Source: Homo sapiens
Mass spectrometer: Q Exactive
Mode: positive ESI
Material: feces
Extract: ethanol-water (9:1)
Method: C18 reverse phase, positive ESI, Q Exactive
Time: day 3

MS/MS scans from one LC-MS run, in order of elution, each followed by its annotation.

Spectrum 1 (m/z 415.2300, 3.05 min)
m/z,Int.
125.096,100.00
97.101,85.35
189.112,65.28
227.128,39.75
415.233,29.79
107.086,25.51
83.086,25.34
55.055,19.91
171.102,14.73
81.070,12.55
Ion formula C21H35O8+; adduct and structure open. Confidence 0.94.
Annotated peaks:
  415.233: precursor
  227.128: C12H19O4+ (C9H16O4 lost)
  189.112: C9H17O4+
  171.102: C9H15O3+
  125.096: C8H13O+
  107.086: C8H11+
  97.101: C7H13+
  83.086: C6H11+
  81.070: C6H9+
  55.055: C4H7+

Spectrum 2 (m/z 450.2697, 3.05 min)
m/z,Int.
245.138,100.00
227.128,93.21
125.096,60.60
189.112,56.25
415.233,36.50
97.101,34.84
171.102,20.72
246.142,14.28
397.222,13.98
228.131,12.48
Best ion formula, uncertain: C21H40NO9+.
Annotated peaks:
  415.233: C21H35O8+ (H2O + NH3 lost)
  397.222: C21H33O7+ (2 H2O + NH3 lost)
  245.138: C12H21O5+
  227.128: C12H19O4+
  189.112: C9H17O4+
  171.102: C9H15O3+
  125.096: C8H13O+
  97.101: C7H13+

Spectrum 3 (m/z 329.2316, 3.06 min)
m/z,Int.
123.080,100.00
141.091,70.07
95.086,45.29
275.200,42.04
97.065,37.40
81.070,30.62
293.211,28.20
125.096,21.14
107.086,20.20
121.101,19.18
Ion formula C18H33O5+; adduct and structure open. Confidence 0.97.
Annotated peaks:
  293.211: C18H29O3+ (2 H2O lost)
  275.200: C18H27O2+ (3 H2O lost)
  141.091: C8H13O2+ (C10H20O3 lost)
  125.096: C8H13O+
  123.080: C8H11O+
  121.101: C9H13+
  107.086: C8H11+
  97.065: C6H9O+
  95.086: C7H11+
  81.070: C6H9+

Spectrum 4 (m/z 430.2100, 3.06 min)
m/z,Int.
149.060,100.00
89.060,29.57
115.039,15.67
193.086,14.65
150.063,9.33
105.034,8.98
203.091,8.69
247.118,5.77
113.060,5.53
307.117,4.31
Likely formula C20H28O9 ([M+NH4]+, ion C20H32NO9+). Likely class: Benzene and substituted derivatives. Confidence 0.94.
Structure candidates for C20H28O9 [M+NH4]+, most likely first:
  O=C(CCCC(=O)OCCOCCOC(=O)c1ccccc1)OCCOCCO (in silico): 0.13
  not listed: 0.87
Annotated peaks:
  247.118: C11H19O6+ (C9H13NO3 lost)
  203.091: C9H15O5+
  193.086: C11H13O3+
  149.060: C9H9O2+
  115.039: C5H7O3+
  113.060: C6H9O2+
  105.034: C7H5O+
  89.060: C4H9O2+

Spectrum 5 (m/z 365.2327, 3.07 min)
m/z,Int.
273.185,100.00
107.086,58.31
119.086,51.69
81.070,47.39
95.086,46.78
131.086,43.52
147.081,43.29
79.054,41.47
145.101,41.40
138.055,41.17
Ion formula C21H33O5+; adduct and structure open. Confidence 0.99.
Annotated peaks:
  273.185: C18H25O2+ (C3H8O3 lost)
  147.081: C10H11O+
  145.101: C11H13+
  131.086: C10H11+
  119.086: C9H11+
  107.086: C8H11+
  95.086: C7H11+
  81.070: C6H9+
  79.054: C6H7+

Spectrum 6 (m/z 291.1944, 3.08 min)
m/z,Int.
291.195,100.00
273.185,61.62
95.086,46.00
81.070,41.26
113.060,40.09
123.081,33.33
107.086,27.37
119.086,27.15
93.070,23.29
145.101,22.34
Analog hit: FA 18:3;O2 | [M+H-H2O]+ | delta -2.0157 | -H2. That gives C18H27O3+. The formula is firmer than the structure.
Annotated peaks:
  291.195: precursor
  273.185: C18H25O2+ (H2O lost)
  145.101: C11H13+ (C7H14O3 lost)
  123.081: C8H11O+ (C10H16O2 lost)
  119.086: C9H11+ (C9H16O3 lost)
  107.086: C8H11+ (C10H16O3 lost)
  95.086: C7H11+ (C11H16O3 lost)
  93.070: C7H9+ (C11H18O3 lost)
  81.070: C6H9+

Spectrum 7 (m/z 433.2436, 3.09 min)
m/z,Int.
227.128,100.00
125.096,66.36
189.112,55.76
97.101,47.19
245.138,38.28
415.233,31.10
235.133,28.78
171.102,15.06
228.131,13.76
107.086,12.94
Best ion formula, uncertain: C21H37O9+.
Annotated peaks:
  415.233: C21H35O8+ (H2O lost)
  245.138: C12H21O5+ (C9H16O4 lost)
  235.133: C14H19O3+ (C7H18O6 lost)
  227.128: C12H19O4+
  189.112: C9H17O4+
  171.102: C9H15O3+
  125.096: C8H13O+
  107.086: C8H11+
  97.101: C7H13+

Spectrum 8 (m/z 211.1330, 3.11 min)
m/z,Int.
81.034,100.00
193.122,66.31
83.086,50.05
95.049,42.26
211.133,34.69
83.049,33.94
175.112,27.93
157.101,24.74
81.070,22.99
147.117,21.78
Ion formula C12H19O3+; adduct and structure open. Confidence 1.00.
Annotated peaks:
  211.133: precursor
  193.122: C12H17O2+ (H2O lost)
  175.112: C12H15O+ (2 H2O lost)
  157.101: C12H13+ (3 H2O lost)
  147.117: C11H15+ (CH2O2 + H2O lost)
  95.049: C6H7O+ (C6H12O2 lost)
  83.086: C6H11+ (C6H8O3 lost)
  83.049: C5H7O+ (C7H12O2 lost)
  81.070: C6H9+ (C6H10O3 lost)
  81.034: C5H5O+ (C7H14O2 lost)

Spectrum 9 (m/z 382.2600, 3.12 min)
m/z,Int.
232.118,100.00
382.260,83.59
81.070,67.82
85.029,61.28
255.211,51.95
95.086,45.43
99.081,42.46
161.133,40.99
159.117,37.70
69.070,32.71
Level 3: CAR 14:3;O | C21H35NO5 | [M+H]+.
Annotated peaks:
  382.260: precursor
  255.211: C19H27+ (C2H9NO5 lost)
  232.118: C10H18NO5+ (C11H18 lost)
  161.133: C12H17+
  159.117: C12H15+
  99.081: C6H11O+
  95.086: C7H11+
  85.029: C4H5O2+
  81.070: C6H9+
  69.070: C5H9+

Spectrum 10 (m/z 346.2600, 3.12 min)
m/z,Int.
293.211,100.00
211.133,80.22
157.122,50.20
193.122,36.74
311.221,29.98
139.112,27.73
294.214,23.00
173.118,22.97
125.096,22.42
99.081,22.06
Likely formula C18H32O5 ([M+NH4]+, ion C18H36NO5+). Confidence 0.99.
Annotated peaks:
  311.221: C18H31O4+ (H2O + NH3 lost)
  293.211: C18H29O3+ (2 H2O + NH3 lost)
  173.118: C9H17O3+ (C9H19NO2 lost)
  157.122: C9H17O2+ (C9H19NO3 lost)
  139.112: C9H15O+
  125.096: C8H13O+
  99.081: C6H11O+

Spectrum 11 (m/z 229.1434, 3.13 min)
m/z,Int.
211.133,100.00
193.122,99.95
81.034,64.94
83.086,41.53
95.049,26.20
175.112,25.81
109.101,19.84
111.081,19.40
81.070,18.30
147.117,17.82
Ion formula C12H21O4+; adduct and structure open. Confidence 1.00.
Annotated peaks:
  211.133: C12H19O3+ (H2O lost)
  193.122: C12H17O2+ (2 H2O lost)
  175.112: C12H15O+ (3 H2O lost)
  147.117: C11H15+ (CH6O4 lost)
  111.081: C7H11O+ (C5H10O3 lost)
  109.101: C8H13+ (C4H8O4 lost)
  95.049: C6H7O+ (C6H14O3 lost)
  83.086: C6H11+ (C6H10O4 lost)
  81.070: C6H9+ (C6H12O4 lost)
  81.034: C5H5O+ (C7H16O3 lost)

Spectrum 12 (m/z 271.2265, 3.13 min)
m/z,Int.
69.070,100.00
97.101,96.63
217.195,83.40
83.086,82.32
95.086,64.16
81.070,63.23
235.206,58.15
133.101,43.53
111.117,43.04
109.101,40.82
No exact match. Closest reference: 16-hydroxypalmitic acid, O=C(O)CCCCCCCCCCCCCCCO ([M+H]+ 273.2424), shifted by -2.0157 (-H2). Formula C16H30O3, [M+H]+. Probably two fewer hydrogens (one more ring or double bond); the site is not known. The formula is firmer than the structure.
Annotated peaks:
  235.206: C16H27O+ (2 H2O lost)
  217.195: C16H25+ (3 H2O lost)
  133.101: C10H13+ (C6H18O3 lost)
  111.117: C8H15+ (C8H16O3 lost)
  109.101: C8H13+ (C8H18O3 lost)
  97.101: C7H13+ (C9H18O3 lost)
  95.086: C7H11+ (C9H20O3 lost)
  83.086: C6H11+ (C10H20O3 lost)
  81.070: C6H9+ (C10H22O3 lost)
  69.070: C5H9+
